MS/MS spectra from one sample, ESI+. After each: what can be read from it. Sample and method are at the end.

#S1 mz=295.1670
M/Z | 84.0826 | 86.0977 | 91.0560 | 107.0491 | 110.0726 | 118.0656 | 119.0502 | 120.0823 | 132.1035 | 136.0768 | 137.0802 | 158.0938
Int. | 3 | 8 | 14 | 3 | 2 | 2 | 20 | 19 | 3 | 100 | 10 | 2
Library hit: H-Tyr-Leu-OH; C15H22N2O4; [M+H]+; c1cc(O)ccc1CC(N)C(=O)NC(CC(C)C)C(=O)O. Alternative with the same formula: H-Tyr-Ile-OH (CCC(C)C(NC(=O)C(N)Cc1ccc(O)cc1)C(=O)O). Retention time: 3.1 min.
Assigned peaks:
  136.0768: C8H10NO+
  132.1035: C6H14NO2+
  120.0823: C8H10N+
  119.0502: C8H7O+
  91.0560: C7H7+
  86.0977: C5H12N+
  84.0826: C5H10N+

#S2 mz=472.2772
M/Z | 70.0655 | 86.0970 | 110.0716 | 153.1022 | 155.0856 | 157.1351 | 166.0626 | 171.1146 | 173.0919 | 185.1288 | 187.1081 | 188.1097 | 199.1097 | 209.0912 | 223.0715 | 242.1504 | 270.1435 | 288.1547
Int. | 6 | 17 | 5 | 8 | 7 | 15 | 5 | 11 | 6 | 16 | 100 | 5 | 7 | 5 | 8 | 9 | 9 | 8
Ion C21H38N5O7+, likely [M+H]+ of C21H37N5O7; structure open. Class: Polypeptides. Retention time: 3.1 min.
Candidates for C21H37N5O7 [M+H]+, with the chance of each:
  CC(C)CC(N)C(=O)NC(C)C(=O)NC(C(=O)N1CCCC1C(=O)NC(C)C(=O)O)C(C)O (in silico) (8%)
  CCC(C)C(N)C(=O)NC(C)C(=O)NC(C(=O)N1CCCC1C(=O)NC(C)C(=O)O)C(C)O (in silico) (3%)
  other (89%)
Assigned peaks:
  270.1435: C7H20N5O6+
  242.1504: C11H20N3O3+
  199.1097: C9H15N2O3+
  187.1081: C8H15N2O3+
  185.1288: C9H17N2O2+
  171.1146: C8H15N2O2+
  166.0626: C7H8N3O2+
  157.1351: C8H17N2O+
  155.0856: C12H11+
  153.1022: C8H13N2O+
  110.0716: C5H8N3+
  86.0970: C5H12N+
  70.0655: C4H8N+

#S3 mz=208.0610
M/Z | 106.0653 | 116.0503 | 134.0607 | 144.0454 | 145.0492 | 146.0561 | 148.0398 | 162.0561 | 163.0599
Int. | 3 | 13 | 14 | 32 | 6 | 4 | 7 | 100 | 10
Ion C10H10NO4+, likely [M+H]+ of C10H9NO4; structure open. Class: Indoles and derivatives. Retention time: 3.2 min.
Candidates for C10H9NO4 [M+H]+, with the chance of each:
  2-(7-hydroxy-2-oxo-1,3-dihydroindol-3-yl)acetic acid, O=C(O)CC1C(=O)Nc2c(O)cccc21 (14%)
  2-(6-hydroxy-2-oxo-1,3-dihydroindol-3-yl)acetic acid, O=C(O)CC1C(=O)Nc2cc(O)ccc21 (5%)
  2-(5-hydroxy-2-oxo-1,3-dihydroindol-3-yl)acetic acid, O=C(O)CC1C(=O)Nc2ccc(O)cc21 (in silico) (3%)
  other (78%)
Assigned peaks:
  162.0561: C9H8NO2+ (CH2O2 lost)
  148.0398: C8H6NO2+ (C2H4O2 lost)
  144.0454: C9H6NO+ (CH2O2 + H2O lost)
  134.0607: C8H8NO+ (C2H2O3 lost)
  116.0503: C8H6N+ (C2H4O4 lost)

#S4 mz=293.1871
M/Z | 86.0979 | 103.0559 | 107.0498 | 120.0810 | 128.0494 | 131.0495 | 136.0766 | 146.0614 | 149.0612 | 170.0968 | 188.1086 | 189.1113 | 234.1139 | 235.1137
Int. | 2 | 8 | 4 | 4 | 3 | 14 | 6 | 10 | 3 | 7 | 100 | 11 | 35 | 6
Ion C16H25N2O3+, likely [M]+ of C16H25N2O3; structure open. Class: Carboxylic acids and derivatives. Retention time: 3.2 min.
Candidates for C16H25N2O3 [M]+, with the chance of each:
  C[N+](C)(C)CCCC(=O)NC(Cc1ccccc1)C(=O)O (in silico) (22%)
  other (78%)
Assigned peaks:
  234.1139: C13H16NO3+ (C3H9N lost)
  188.1086: C12H14NO+
  146.0614: C9H8NO+
  136.0766: C8H10NO+
  131.0495: C9H7O+
  107.0498: C7H7O+
  103.0559: C8H7+

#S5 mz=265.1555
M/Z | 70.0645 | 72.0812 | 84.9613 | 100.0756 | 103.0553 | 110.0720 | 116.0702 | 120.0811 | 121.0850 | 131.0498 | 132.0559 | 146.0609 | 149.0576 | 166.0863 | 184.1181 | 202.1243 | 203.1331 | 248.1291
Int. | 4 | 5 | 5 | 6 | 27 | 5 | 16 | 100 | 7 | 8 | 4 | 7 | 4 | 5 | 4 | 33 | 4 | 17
Composition C14H21N2O3+; not identified further. Class: Carboxylic acids and derivatives. Retention time: 3.2 min.
Assigned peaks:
  248.1291: C14H18NO3+ (NH3 lost)
  202.1243: C13H16NO+ (CH5NO2 lost)
  166.0863: C9H12NO2+ (C5H9NO lost)
  146.0609: C9H8NO+
  131.0498: C9H7O+
  120.0811: C8H10N+
  116.0702: C5H10NO2+
  103.0553: C8H7+
  100.0756: C5H10NO+
  72.0812: C4H10N+
  70.0645: C4H8N+

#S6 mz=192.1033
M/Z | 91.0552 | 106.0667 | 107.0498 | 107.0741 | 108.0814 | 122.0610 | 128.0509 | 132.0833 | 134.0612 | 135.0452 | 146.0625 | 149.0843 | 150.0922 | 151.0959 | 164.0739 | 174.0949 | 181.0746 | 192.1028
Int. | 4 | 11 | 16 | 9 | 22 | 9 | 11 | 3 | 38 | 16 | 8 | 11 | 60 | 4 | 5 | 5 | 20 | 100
Composition C11H14NO2+; not identified further. Class: Pyridines and derivatives. Retention time: 3.4 min.
Assigned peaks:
  192.1028: C11H14NO2+ (precursor)
  150.0922: C9H12NO+ (C2H2O lost)
  146.0625: C9H8NO+ (C2H6O lost)
  135.0452: C8H7O2+ (C3H7N lost)
  134.0612: C8H8NO+ (C3H6O lost)
  132.0833: C9H10N+ (C2H4O2 lost)
  128.0509: C9H6N+ (C2H8O2 lost)
  122.0610: C7H8NO+ (C4H6O lost)
  108.0814: C7H10N+ (C4H4O2 lost)
  107.0498: C7H7O+ (C4H7NO lost)
  106.0667: C7H8N+ (C4H6O2 lost)
  91.0552: C7H7+

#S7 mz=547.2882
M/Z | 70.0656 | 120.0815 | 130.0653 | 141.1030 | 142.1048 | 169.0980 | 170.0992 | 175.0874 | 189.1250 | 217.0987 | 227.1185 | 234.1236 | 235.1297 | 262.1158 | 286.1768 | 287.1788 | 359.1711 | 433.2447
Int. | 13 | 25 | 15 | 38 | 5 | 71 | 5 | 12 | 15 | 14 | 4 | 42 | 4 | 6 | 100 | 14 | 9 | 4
Ion C26H39N6O7+, likely [M+H]+ of C26H38N6O7; structure open. Class: Polypeptides. Retention time: 3.7 min.
Candidates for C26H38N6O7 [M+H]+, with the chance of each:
  CC(NC(=O)C1CCCN1C(=O)C(Cc1ccccc1)NC(=O)C(N)CC(N)=O)C(=O)NC(C(=O)O)C(C)C (in silico) (23%)
  other (77%)
Assigned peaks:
  262.1158: C8H16N5O5+
  227.1185: C14H15N2O+
  217.0987: C12H13N2O2+
  189.1250: C8H17N2O3+
  175.0874: C10H11N2O+
  169.0980: C8H13N2O2+
  141.1030: C7H13N2O+
  130.0653: C9H8N+
  120.0815: C8H10N+
  70.0656: C4H8N+

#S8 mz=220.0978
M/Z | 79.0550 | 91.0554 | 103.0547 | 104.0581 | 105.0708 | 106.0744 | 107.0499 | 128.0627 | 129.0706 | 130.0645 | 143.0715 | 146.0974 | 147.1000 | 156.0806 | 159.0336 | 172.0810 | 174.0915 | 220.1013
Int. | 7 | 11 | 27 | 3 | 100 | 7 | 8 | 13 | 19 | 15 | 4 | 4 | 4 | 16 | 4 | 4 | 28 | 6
Composition C12H14NO3+; not identified further. Retention time: 3.7 min.
Assigned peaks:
  174.0915: C11H12NO+ (CH2O2 lost)
  156.0806: C11H10N+ (CH2O2 + H2O lost)
  146.0974: C10H12N+ (C2H2O3 lost)
  130.0645: C9H8N+ (C3H6O3 lost)
  129.0706: C10H9+ (C2H5NO3 lost)
  107.0499: C7H7O+
  105.0708: C8H9+
  103.0547: C8H7+
  91.0554: C7H7+
  79.0550: C6H7+

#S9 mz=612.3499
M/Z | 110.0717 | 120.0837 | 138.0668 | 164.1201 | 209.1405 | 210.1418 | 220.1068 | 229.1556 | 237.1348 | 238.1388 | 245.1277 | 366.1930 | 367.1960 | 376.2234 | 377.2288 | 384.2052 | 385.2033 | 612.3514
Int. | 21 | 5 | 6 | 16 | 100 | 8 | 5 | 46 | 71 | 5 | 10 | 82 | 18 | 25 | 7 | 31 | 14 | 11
Ion C31H46N7O6+, likely [M+H]+ of C31H45N7O6; structure open. Class: Polypeptides. Retention time: 3.8 min.
Assigned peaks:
  612.3514: C31H46N7O6+ (precursor)
  229.1556: C11H21N2O3+
  164.1201: C9H14N3+
  138.0668: C6H8N3O+
  110.0717: C5H8N3+

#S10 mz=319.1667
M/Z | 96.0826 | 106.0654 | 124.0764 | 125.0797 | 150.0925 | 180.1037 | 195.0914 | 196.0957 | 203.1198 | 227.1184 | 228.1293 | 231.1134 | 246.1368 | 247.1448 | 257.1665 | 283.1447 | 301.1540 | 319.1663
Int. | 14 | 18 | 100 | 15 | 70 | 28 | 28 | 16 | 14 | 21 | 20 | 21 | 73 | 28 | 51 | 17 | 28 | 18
Tentative composition C17H23N2O4+. Retention time: 3.9 min.
Assigned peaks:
  319.1663: C17H23N2O4+ (precursor)
  301.1540: C17H21N2O3+ (H2O lost)
  283.1447: C17H19N2O2+ (2 H2O lost)
  257.1665: C16H21N2O+ (CH2O3 lost)
  247.1448: C14H19N2O2+ (C3H4O2 lost)
  231.1134: C13H15N2O2+ (C4H8O2 lost)
  227.1184: C14H15N2O+ (C3H8O3 lost)
  203.1198: C12H15N2O+
  180.1037: C10H14NO2+
  150.0925: C9H12NO+
  124.0764: C7H10NO+
  106.0654: C7H8N+
  96.0826: C6H10N+

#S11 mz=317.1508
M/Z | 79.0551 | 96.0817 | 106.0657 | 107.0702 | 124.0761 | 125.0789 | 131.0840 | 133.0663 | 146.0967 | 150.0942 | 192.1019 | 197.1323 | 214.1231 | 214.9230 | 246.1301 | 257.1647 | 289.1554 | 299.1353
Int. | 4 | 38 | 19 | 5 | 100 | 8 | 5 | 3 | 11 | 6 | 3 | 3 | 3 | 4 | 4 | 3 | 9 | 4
Ion C17H21N2O4+, likely [M+H]+ of C17H20N2O4; structure open. Class: Carboxylic acids and derivatives. Retention time: 3.9 min.
Assigned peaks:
  289.1554: C16H21N2O3+ (CO lost)
  146.0967: C10H12N+
  131.0840: C5H11N2O2+
  124.0761: C7H10NO+
  106.0657: C7H8N+
  96.0817: C6H10N+

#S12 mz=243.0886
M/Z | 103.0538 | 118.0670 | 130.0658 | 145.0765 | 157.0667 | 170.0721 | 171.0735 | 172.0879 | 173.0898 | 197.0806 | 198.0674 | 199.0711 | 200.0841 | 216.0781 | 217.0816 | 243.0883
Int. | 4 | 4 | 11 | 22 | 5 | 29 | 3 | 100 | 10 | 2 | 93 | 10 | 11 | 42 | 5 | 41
Putatively lumichrome (C12H10N4O2, [M+H]+): Cc1cc2nc3[nH]c(=O)[nH]c(=O)c3nc2cc1C No standard was run, so an isomer is possible. Retention time: 4.0 min.
Assigned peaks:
  243.0883: C12H11N4O2+ (precursor)
  216.0781: C11H10N3O2+ (HCN lost)
  200.0841: C11H10N3O+ (HNCO lost)
  198.0674: C11H8N3O+ (CH3NO lost)
  172.0879: C10H10N3+ (C2HNO2 lost)
  170.0721: C10H8N3+ (C2H3NO2 lost)
  145.0765: C9H9N2+ (C3H2N2O2 lost)
  130.0658: C9H8N+
  118.0670: C8H8N+
  103.0538: C8H7+

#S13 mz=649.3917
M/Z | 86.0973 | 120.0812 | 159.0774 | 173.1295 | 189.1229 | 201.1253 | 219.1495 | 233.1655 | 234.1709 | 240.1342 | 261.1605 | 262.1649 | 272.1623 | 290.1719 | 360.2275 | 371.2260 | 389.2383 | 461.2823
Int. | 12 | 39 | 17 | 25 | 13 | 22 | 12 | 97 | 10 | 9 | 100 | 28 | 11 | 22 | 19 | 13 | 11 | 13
Ion C32H53N6O8+, likely [M+H]+ of C32H52N6O8; structure open. Class: Polypeptides. Retention time: 4.2 min.
Assigned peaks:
  290.1719: C12H24N3O5+
  272.1623: C12H22N3O4+
  261.1605: C15H21N2O2+
  233.1655: C14H21N2O+
  219.1495: C13H19N2O+
  201.1253: C9H17N2O3+
  173.1295: C8H17N2O2+
  159.0774: C6H11N2O3+
  120.0812: C8H10N+
  86.0973: C5H12N+

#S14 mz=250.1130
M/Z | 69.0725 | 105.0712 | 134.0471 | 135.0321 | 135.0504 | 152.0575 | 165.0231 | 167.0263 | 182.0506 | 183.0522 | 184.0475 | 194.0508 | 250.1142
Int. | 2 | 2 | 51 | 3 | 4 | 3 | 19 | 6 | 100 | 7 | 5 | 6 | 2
Ion C11H16N5S+, likely [M+H]+ of C11H15N5S; structure open. Class: Imidazopyrimidines. Retention time: 4.9 min.
Candidates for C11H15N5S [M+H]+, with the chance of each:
  N-(3-methylbut-2-enyl)-2-methylsulfanyl-7H-purin-6-amine, CSc1nc(NCC=C(C)C)c2[nH]cnc2n1 (34%)
  other (66%)
Assigned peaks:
  250.1142: C11H16N5S+ (precursor)
  194.0508: C7H8N5S+ (C4H8 lost)
  182.0506: C6H8N5S+ (C5H8 lost)
  165.0231: C6H5N4S+ (C5H11N lost)
  134.0471: C5H4N5+

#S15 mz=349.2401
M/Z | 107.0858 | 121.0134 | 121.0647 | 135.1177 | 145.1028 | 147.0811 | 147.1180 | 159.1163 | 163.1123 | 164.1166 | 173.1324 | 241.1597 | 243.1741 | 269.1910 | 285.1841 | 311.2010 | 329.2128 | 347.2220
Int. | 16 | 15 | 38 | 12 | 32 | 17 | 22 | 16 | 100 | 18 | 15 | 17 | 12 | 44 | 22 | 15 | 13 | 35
Composition C21H33O4+; not identified further. Retention time: 4.9 min.
Assigned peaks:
  285.1841: C19H25O2+ (C2H8O2 lost)
  269.1910: C19H25O+ (C2H8O3 lost)
  243.1741: C17H23O+
  173.1324: C13H17+
  163.1123: C11H15O+
  159.1163: C12H15+
  147.1180: C11H15+
  147.0811: C10H11O+
  145.1028: C11H13+
  135.1177: C10H15+
  121.0647: C8H9O+
  107.0858: C8H11+

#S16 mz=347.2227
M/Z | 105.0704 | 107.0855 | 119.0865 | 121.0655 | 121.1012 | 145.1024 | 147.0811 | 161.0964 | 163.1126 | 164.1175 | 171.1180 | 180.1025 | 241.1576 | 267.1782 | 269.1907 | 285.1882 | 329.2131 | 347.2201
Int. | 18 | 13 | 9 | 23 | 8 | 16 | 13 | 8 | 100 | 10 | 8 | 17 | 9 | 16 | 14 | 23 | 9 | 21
Ion C21H31O4+, likely [M+H]+ of C21H30O4; structure open. Class: Steroids and steroid derivatives. Retention time: 4.9 min.
Candidates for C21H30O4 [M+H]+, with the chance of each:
  CC(=O)C1(O)CCC2C3CC=C4CC(=O)CCC4(C)C3C(O)CC21C (30%)
  UNII-5TTW07O3PA, CC12CCC(=O)C=C1CCC1C2C(=O)CC2(C)C(C(O)CO)CCC12 (13%)
  other (57%)
Assigned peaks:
  347.2201: C21H31O4+ (precursor)
  329.2131: C21H29O3+ (H2O lost)
  285.1882: C19H25O2+ (C2H6O2 lost)
  269.1907: C19H25O+ (C2H6O3 lost)
  267.1782: C19H23O+ (C2H8O3 lost)
  171.1180: C13H15+
  163.1126: C11H15O+
  161.0964: C11H13O+
  147.0811: C10H11O+
  145.1024: C11H13+
  121.1012: C9H13+
  121.0655: C8H9O+
  119.0865: C9H11+
  107.0855: C8H11+
  105.0704: C8H9+

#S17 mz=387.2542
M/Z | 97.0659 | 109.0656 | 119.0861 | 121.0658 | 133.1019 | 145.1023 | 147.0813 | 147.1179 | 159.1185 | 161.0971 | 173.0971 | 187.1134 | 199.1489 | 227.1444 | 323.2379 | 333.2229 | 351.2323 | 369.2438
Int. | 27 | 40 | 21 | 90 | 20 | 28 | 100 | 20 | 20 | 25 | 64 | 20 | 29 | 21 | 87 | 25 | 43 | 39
Composition C24H35O4+; not identified further. Retention time: 5.6 min.
Assigned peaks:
  369.2438: C24H33O3+ (H2O lost)
  351.2323: C24H31O2+ (2 H2O lost)
  333.2229: C24H29O+ (3 H2O lost)
  323.2379: C23H31O+ (CH2O2 + H2O lost)
  227.1444: C16H19O+
  199.1489: C15H19+
  187.1134: C13H15O+
  173.0971: C12H13O+
  161.0971: C11H13O+
  159.1185: C12H15+
  147.1179: C11H15+
  147.0813: C10H11O+
  145.1023: C11H13+
  133.1019: C10H13+
  121.0658: C8H9O+
  119.0861: C9H11+
  109.0656: C7H9O+
  97.0659: C6H9O+

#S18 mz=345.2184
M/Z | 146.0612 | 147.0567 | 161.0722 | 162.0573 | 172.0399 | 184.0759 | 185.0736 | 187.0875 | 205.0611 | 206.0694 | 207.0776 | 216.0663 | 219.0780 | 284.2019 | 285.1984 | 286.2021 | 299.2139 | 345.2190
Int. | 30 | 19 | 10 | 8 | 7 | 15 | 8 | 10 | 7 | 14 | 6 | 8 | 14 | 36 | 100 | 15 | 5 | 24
Ion C20H29N2O3+, likely [M+H]+ of C20H28N2O3; structure open. Retention time: 5.7 min.
Assigned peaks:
  345.2190: C20H29N2O3+ (precursor)
  299.2139: C19H27N2O+ (CH2O2 lost)
  285.1984: C18H25N2O+ (C2H4O2 lost)
  284.2019: C19H26NO+ (CH3NO2 lost)
  219.0780: C11H11N2O3+
  216.0663: C12H10NO3+
  207.0776: C10H11N2O3+
  205.0611: C10H9N2O3+
  187.0875: C11H11N2O+
  185.0736: C11H9N2O+
  184.0759: C12H10NO+
  172.0399: C10H6NO2+
  162.0573: C9H8NO2+
  161.0722: C9H9N2O+
  147.0567: C8H7N2O+
  146.0612: C9H8NO+

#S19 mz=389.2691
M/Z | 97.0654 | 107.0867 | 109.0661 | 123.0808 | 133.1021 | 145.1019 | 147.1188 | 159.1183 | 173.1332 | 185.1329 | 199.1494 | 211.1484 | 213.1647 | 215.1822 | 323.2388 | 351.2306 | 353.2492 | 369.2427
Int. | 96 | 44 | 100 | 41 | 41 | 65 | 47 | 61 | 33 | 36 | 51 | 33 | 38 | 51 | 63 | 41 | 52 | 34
Ion C24H37O4+, likely [M+H]+ of C24H36O4; structure open. Class: Steroids and steroid derivatives. Retention time: 5.7 min.
Candidates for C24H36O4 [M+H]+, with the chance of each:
  12beta-Hydroxy-3-oxochol-4-en-24-oic Acid, CC(CCC(=O)O)C1CCC2C3CCC4=CC(=O)CCC4(C)C3CC(O)C12C (25%)
  CC12CCC(=O)C=C1CCC1C2CCC2(C)C(C(CO)CCC(=O)O)CCC12 (7%)
  7alpha-hydroxy-3-oxochol-4-en-24-oate, CC(CCC(=O)O)C1CCC2C3C(O)CC4=CC(=O)CCC4(C)C3CCC12C (5%)
  3,6-Diketocholanic acid, CC(CCC(=O)O)C1CCC2C3CC(=O)C4CC(=O)CCC4(C)C3CCC12C (5%)
  other (58%)
Assigned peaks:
  353.2492: C24H33O2+ (2 H2O lost)
  323.2388: C23H31O+ (CH6O3 lost)
  215.1822: C16H23+
  213.1647: C16H21+
  211.1484: C16H19+
  199.1494: C15H19+
  185.1329: C14H17+
  173.1332: C13H17+
  159.1183: C12H15+
  147.1188: C11H15+
  145.1019: C11H13+
  133.1021: C10H13+
  123.0808: C8H11O+
  109.0661: C7H9O+
  107.0867: C8H11+
  97.0654: C6H9O+

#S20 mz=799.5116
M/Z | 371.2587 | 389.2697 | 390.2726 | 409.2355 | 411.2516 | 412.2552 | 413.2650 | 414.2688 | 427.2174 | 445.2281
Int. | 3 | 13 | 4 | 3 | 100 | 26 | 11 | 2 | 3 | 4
Tentative composition C48H72NaO8+. Class: Steroids and steroid derivatives. Retention time: 5.8 min.
Assigned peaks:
  445.2281: C25H33O7+
  413.2650: C24H38NaO4+

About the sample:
Sample origin: Acinonyx jubatus
Acquired on: maXis
Method: C18 positive ESI maXis
Health: healthy
Treatment: diet change to new meat diet
Material: feces
Time: DAY 11
Study: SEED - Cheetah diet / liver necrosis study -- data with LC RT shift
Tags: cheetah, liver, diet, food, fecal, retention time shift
